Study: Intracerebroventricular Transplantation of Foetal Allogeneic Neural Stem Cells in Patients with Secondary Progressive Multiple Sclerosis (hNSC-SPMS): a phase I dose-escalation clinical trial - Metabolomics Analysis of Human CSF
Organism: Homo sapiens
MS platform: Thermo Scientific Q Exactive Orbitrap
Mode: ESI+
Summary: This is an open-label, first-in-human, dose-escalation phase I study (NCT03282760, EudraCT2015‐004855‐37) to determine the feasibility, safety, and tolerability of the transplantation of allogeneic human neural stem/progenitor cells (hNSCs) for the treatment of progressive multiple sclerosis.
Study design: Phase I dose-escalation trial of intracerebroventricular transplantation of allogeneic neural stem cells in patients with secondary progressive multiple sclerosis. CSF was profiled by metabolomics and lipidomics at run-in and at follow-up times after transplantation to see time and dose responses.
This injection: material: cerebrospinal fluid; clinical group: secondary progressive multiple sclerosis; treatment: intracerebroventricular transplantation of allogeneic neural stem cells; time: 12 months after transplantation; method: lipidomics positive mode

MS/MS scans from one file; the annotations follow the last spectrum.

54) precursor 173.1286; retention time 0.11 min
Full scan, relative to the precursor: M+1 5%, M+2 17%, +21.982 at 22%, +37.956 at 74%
**Intense [above 30% of base peak]** 173.1279 [C8H17N2O2+ (precursor)]
**Moderate [10-30%]** 60.0239,72.0816 [C4H10N+],76.0764 [C3H10NO+ loss of C5H7NO],138.0709,155.1176 [C8H15N2O+ loss of H2O]
87) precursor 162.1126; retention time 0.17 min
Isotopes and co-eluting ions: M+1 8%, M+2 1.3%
**Intense [above 30% of base peak]** 162.1123 [C7H16NO3+ (precursor)]
**Moderate [10-30%]** 60.0816 [C3H10N+],103.0393 [C4H7O3+ loss of C3H9N]
**Faint [below 10%]** 85.0290 [C4H5O2+ loss of C3H11NO],102.0917 [C5H12NO+ loss of C2H4O2]
109) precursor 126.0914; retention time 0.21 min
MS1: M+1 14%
**Intense [above 30% of base peak]** 69.0343 [C4H5O+ loss of C3H7N],126.0914 [C7H12NO+ (precursor)]
**Moderate [10-30%]** 98.0969 [C6H12N+ loss of CO]
**Faint [below 10%]** 55.0552 [C4H7+ loss of C3H5NO],58.0660 [C3H8N+ loss of C4H4O],83.0862 [C6H11+ loss of HNCO],98.0605 [C5H8NO+ loss of C2H4]

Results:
54 (173.1286): Best ion formula, uncertain: C8H17N2O2+.
87 (162.1126): Composition C7H16NO3+; not identified further.
109 (126.0914): Composition C7H12NO+; not identified further. Possibly formed in the source.
